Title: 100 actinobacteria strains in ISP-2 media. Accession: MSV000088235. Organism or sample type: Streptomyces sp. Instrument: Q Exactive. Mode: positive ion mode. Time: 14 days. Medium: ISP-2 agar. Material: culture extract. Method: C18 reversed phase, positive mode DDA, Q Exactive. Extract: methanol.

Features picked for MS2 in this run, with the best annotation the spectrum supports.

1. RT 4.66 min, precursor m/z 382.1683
(261.1487, 225) C16H21O3+, (243.1381, 999) C16H19O2+, (231.1382, 128) C15H19O2+, (225.1275, 387) C16H17O+, (215.1432, 481) C15H19O+,
(215.1069, 143) C14H15O2+, (213.1275, 135) C15H17O+, (197.1326, 800) C15H17+, (187.0754, 131) C12H11O2+, (185.1325, 171) C14H17+,
(183.0806, 110) C13H11O+, (175.0755, 116) C11H11O2+, (173.0598, 147) C11H9O2+, (171.1169, 284) C13H15+, (169.1013, 348) C13H13+,
(157.1013, 283) C12H13+, (155.0856, 297) C12H11+, (145.1013, 791) C11H13+, (143.0856, 379) C11H11+, (141.0699, 157) C11H9+,
(137.0599, 101) C8H9O2+, (131.0856, 194) C10H11+, (129.0699, 350) C10H9+, (119.0856, 247) C9H11+, (117.0699, 109) C9H9+,
(115.0391, 166) C5H7O3+, (107.0856, 115) C8H11+, (105.0700, 104) C8H9+
Call: Composition C19H28NO5S+; not identified further. Confidence 0.98.

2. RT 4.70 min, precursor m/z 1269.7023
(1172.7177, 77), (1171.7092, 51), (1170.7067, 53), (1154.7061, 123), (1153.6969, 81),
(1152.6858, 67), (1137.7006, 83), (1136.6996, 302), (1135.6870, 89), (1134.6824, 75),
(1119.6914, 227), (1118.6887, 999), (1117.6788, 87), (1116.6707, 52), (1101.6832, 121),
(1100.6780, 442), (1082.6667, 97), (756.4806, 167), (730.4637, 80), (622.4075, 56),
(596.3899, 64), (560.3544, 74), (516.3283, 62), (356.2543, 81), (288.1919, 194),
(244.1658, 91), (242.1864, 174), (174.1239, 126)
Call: Unassigned.

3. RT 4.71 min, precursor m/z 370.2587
(352.2964, 117), (318.2146, 84), (317.2114, 653) C20H29O3+ loss of 2 H2O + NH3, (300.2042, 140), (299.2009, 893) C20H27O2+ loss of H9NO3,
(282.2542, 106), (281.1903, 189) C20H25O+ loss of H11NO4, (273.1852, 84) C18H25O2+ loss of C2H11NO3, (239.1645, 198) C14H23O3+, (221.1539, 420) C14H21O2+,
(217.1226, 273), (209.1539, 121) C13H21O2+, (199.1120, 145) C14H15O+, (189.1276, 106) C13H17O+, (175.1120, 999) C12H15O+,
(173.1328, 89) C13H17+, (173.0963, 163) C12H13O+, (171.1170, 118) C13H15+, (159.0807, 379) C11H11O+, (157.1014, 208) C12H13+,
(147.1170, 87) C11H15+, (145.1013, 80) C11H13+, (139.0755, 163) C8H11O2+, (137.0963, 117) C9H13O+, (133.1013, 93) C10H13+,
(127.0755, 78) C7H11O2+, (109.0650, 163) C7H9O+, (107.0856, 96) C8H11+
Call: Likely formula C20H32O5 ([M+NH4]+, ion C20H36NO5+). Confidence 0.98.
Candidates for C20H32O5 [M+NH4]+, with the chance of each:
- 13,14-dihydro-15-keto Prostaglandin E2, CCCCCC(=O)CCC1C(O)CC(=O)C1CC=CCCCC(=O)O (6%)
- PGI2, CCCCCC(O)C=CC1C(O)CC2OC(=CCCCC(=O)O)CC21 (5%)
- none of these (89%)

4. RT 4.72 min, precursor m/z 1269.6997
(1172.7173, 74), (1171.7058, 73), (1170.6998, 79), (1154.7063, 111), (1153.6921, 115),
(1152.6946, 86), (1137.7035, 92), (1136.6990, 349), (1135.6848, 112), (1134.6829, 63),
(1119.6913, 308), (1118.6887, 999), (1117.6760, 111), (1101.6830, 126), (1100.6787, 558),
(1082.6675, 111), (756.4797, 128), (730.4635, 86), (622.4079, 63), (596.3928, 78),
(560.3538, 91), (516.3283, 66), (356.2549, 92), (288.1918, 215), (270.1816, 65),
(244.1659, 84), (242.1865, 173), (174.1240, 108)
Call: Unknown.

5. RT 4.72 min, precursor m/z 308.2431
(291.2168, 277) C15H31O5+ loss of NH3, (266.2117, 148), (248.2011, 274), (175.1330, 52) C9H19O3+, (158.1258, 47),
(157.1225, 999) C9H17O2+, (117.0911, 134) C6H13O2+, (115.0755, 424) C6H11O2+, (101.0962, 72) C6H13O+
Call: Likely formula C15H30O5 ([M+NH4]+, ion C15H34NO5+). Confidence 0.95.

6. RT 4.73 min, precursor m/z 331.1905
(331.1905, 385) C20H27O4+ precursor, (313.1797, 280) C20H25O3+ loss of H2O, (313.1182, 133), (295.1695, 283) C20H23O2+ loss of 2 H2O, (295.1077, 110),
(285.1851, 79) C19H25O2+ loss of CH2O2, (271.1078, 139), (269.1284, 95), (267.1744, 157) C19H23O+ loss of CH2O2 + H2O, (257.1537, 179) C17H21O2+ loss of C3H6O2,
(239.1793, 60) C18H23+ loss of C2H4O4, (239.1433, 170) C17H19O+ loss of C3H8O3, (211.1483, 91) C16H19+, (210.0840, 61), (209.0810, 710) C11H13O4+,
(191.0704, 147) C11H11O3+, (189.1640, 111) C14H21+, (188.1517, 59), (187.1482, 999) C14H19+, (173.1326, 424) C13H17+,
(149.1326, 247) C11H17+, (145.1013, 127) C11H13+, (143.0856, 61) C11H11+, (143.0339, 72) C6H7O4+, (139.0390, 69) C7H7O3+,
(121.1013, 73) C9H13+, (119.0857, 76) C9H11+, (109.1013, 326) C8H13+
Call: Composition C20H27O4+; not identified further. Confidence 0.99.

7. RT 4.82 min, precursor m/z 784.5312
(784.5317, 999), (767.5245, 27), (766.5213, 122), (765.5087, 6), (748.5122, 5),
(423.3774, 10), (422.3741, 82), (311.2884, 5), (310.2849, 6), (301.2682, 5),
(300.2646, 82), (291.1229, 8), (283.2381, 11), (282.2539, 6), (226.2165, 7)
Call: Unassigned.

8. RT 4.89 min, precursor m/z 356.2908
(356.2907, 999) C19H38N3O3+ precursor, (338.2801, 28) C19H36N3O2+ loss of H2O, (300.2532, 30) C17H34NO3+ loss of C2H4N2, (295.2938, 38), (294.2903, 406) C18H36N3+ loss of CH2O3,
(282.2542, 62) C16H32N3O+ loss of C3H6O2
Call: Likely formula C19H37N3O3 ([M+H]+, ion C19H38N3O3+). Confidence 0.89.

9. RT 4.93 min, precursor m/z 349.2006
(349.2010, 606) C20H29O5+ precursor, (331.1905, 341) C20H27O4+ loss of H2O, (313.1798, 139) C20H25O3+ loss of 2 H2O, (295.1695, 214) C20H23O2+ loss of 3 H2O, (293.1748, 139) C17H25O4+ loss of C3H4O,
(285.1851, 106) C19H25O2+ loss of CH2O2 + H2O, (275.1642, 77) C17H23O3+ loss of C3H6O2, (267.1744, 99) C19H23O+ loss of CH6O4, (263.1280, 100) C15H19O4+ loss of C5H10O, (257.1537, 149) C17H21O2+ loss of C3H8O3,
(239.1432, 122) C17H19O+, (229.1588, 82) C16H21O+, (227.1068, 159), (211.1483, 65) C16H19+, (209.0809, 278) C11H13O4+,
(199.1117, 91) C14H15O+, (191.1431, 999) C13H19O+, (187.1482, 534) C14H19+, (183.0653, 95) C9H11O4+, (173.1326, 125) C13H17+,
(171.1169, 80) C13H15+, (151.1119, 208) C10H15O+, (149.1326, 307) C11H17+, (145.1012, 80) C11H13+, (143.0340, 286) C6H7O4+,
(123.0805, 231) C8H11O+, (121.1013, 63) C9H13+, (119.0857, 126) C9H11+
Call: Composition C20H29O5+; not identified further. Confidence 1.00.

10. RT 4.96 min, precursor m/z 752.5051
(752.5060, 999) C42H64F2N7O3+ precursor, (735.4980, 42), (734.4957, 177) C42H62F2N7O2+ loss of H2O, (716.4853, 20), (391.3511, 18),
(390.3481, 117), (372.3380, 9), (355.3113, 8), (309.1333, 13), (291.1229, 17),
(282.2540, 55) C16H32N3O+, (273.1122, 9), (268.2385, 95) C15H30N3O+
Call: The ion is best explained as C42H64F2N7O3+.

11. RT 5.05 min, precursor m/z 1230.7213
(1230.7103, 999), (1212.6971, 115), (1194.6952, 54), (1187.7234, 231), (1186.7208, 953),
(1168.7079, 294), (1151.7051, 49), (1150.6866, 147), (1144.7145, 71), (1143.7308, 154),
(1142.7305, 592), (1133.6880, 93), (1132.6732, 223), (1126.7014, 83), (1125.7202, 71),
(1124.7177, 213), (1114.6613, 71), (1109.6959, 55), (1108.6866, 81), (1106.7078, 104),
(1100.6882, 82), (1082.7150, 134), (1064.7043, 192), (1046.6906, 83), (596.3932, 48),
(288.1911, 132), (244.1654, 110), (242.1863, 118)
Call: No confident match or formula.

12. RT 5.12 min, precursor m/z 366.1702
(366.1705, 87) C22H24NO4+ precursor, (348.1596, 324) C22H22NO3+ loss of H2O, (330.1491, 91) C22H20NO2+ loss of 2 H2O, (259.0797, 48), (258.0762, 756) C14H12NO4+,
(242.0812, 132) C14H12NO3+, (240.0654, 41) C14H10NO3+, (232.0605, 54) C12H10NO4+, (231.0484, 57), (230.0449, 999) C12H8NO4+,
(226.0863, 53) C14H12NO2+, (225.0547, 158) C14H9O3+, (154.1308, 52), (153.1275, 292) C10H17O+, (125.0962, 204) C8H13O+,
(121.1012, 221) C9H13+, (107.0856, 40) C8H11+
Call: Composition C22H24NO4+; not identified further. Confidence 0.98.

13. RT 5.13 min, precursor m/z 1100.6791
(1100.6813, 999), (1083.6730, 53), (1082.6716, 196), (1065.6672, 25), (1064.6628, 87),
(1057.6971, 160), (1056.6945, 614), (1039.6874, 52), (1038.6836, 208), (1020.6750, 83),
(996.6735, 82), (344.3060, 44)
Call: Not annotated.

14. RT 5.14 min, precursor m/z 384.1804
(366.1700, 87) C22H24NO4+ loss of H2O, (349.2010, 70), (348.1596, 241) C22H22NO3+ loss of 2 H2O, (331.1904, 59), (330.1492, 61) C22H20NO2+ loss of 3 H2O,
(308.1283, 87) C19H18NO3+ loss of C3H8O2, (283.2575, 58), (282.2540, 72), (259.0795, 47), (258.0762, 564) C14H12NO4+,
(242.0812, 77) C14H12NO3+, (231.0485, 59), (230.0449, 999) C12H8NO4+, (225.0548, 91) C14H9O3+, (165.1274, 75) C11H17O+,
(153.1274, 93) C10H17O+, (125.0961, 148) C8H13O+, (121.1012, 177) C9H13+, (109.1012, 41) C8H13+, (107.0855, 46) C8H11+
Call: Composition C22H26NO5+; not identified further. Confidence 1.00.

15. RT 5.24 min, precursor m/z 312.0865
(312.0866, 97) C17H14NO5+ precursor, (295.0795, 49), (294.0761, 486) C17H12NO4+ loss of H2O, (267.0846, 95), (266.0812, 999) C16H12NO3+ loss of CH2O2,
(251.0577, 86), (238.0863, 183) C15H12NO2+ loss of C2H2O3
Call: Composition C17H14NO5+; not identified further. Confidence 1.00.

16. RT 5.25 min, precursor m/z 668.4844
(668.4845, 999) C36H66N3O8+ precursor, (651.4772, 34), (650.4738, 132) C36H64N3O7+ loss of H2O, (632.4625, 8) C36H62N3O6+ loss of 2 H2O, (405.3668, 20),
(404.3636, 135) C25H46N3O+, (283.2574, 20), (282.2540, 199) C16H32N3O+, (265.2274, 16) C16H29N2O+, (226.2164, 11) C14H28NO+
Call: C36H66N3O8+ fits the precursor and fragments; [M+H]+ of C36H65N3O8. Structure not assigned.

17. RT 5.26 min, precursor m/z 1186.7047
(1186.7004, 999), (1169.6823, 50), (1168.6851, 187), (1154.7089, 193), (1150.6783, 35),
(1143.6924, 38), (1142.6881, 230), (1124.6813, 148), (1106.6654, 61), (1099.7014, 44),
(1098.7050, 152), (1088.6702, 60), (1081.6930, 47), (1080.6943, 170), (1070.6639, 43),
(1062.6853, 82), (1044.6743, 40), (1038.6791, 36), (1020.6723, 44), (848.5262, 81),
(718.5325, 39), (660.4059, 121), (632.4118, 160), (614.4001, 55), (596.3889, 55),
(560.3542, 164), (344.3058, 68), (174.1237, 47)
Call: No confident match or formula.

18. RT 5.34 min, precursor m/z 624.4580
(624.4583, 999) C34H62N3O7+ precursor, (607.4507, 19), (606.4477, 101) C34H60N3O6+ loss of H2O, (405.3671, 17), (404.3636, 128) C25H46N3O+,
(386.3530, 8) C25H44N3+, (283.2574, 18), (282.2539, 206) C16H32N3O+, (265.2274, 17) C16H29N2O+, (251.2119, 11) C15H27N2O+,
(226.2163, 14) C14H28NO+
Call: Ion C34H62N3O7+; neutral C34H61N3O7, RDBE 6; structure open.

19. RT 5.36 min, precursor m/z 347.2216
(347.2218, 375) C21H31O4+ precursor, (305.1747, 103) C18H25O4+ loss of C3H6, (291.1590, 82) C17H23O4+ loss of C4H8, (282.2540, 50), (225.1122, 230) C12H17O4+,
(213.1274, 80) C15H17O+, (207.1016, 143) C12H15O3+, (203.1795, 559) C15H23+, (189.1637, 131) C14H21+, (189.0910, 83) C12H13O2+,
(185.0808, 112) C9H13O4+, (184.0685, 57), (183.0652, 998) C9H11O4+, (167.0703, 74) C9H11O3+, (165.0547, 294) C9H9O3+,
(161.1325, 57) C12H17+, (161.0961, 130) C11H13O+, (149.1325, 105) C11H17+, (147.1168, 208) C11H15+, (143.0339, 999) C6H7O4+,
(141.0546, 49) C7H9O3+, (135.1168, 132) C10H15+, (133.1012, 113) C10H13+, (123.1168, 283) C9H15+, (121.1012, 151) C9H13+,
(119.0856, 49) C9H11+, (109.1012, 413) C8H13+, (107.0855, 92) C8H11+
Call: Likely formula C21H30O4 ([M+H]+, ion C21H31O4+). Confidence 0.86.

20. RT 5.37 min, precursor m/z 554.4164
(554.4168, 999) C30H56N3O6+ precursor, (537.4093, 54), (536.4061, 283) C30H54N3O5+ loss of H2O, (492.4164, 27) C29H54N3O3+ loss of CH2O3, (456.3951, 31) C29H50N3O+ loss of CH6O5,
(430.3794, 32) C27H48N3O+, (405.3671, 63), (404.3638, 403) C25H46N3O+, (386.3530, 23) C25H44N3+, (283.2576, 48),
(282.2541, 515) C16H32N3O+, (251.2119, 22) C15H27N2O+, (226.2167, 24) C14H28NO+
Call: Formula C30H55N3O6 ([M+H]+), rings plus double bonds: 5. No structure assigned.

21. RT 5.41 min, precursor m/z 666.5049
(666.5050, 999) C37H68N3O7+ precursor, (649.4980, 46), (648.4948, 244) C37H66N3O6+ loss of H2O, (630.4841, 34) C37H64N3O5+ loss of 2 H2O, (405.3668, 30),
(404.3634, 257) C25H46N3O+, (283.2573, 26), (282.2538, 373) C16H32N3O+
Call: Precursor ion composition C37H68N3O7+; no structure assigned.

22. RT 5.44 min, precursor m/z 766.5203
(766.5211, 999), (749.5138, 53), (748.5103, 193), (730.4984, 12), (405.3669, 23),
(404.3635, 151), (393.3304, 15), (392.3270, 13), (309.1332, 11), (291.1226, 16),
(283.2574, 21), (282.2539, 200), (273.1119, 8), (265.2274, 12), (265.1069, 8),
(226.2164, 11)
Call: Not annotated.
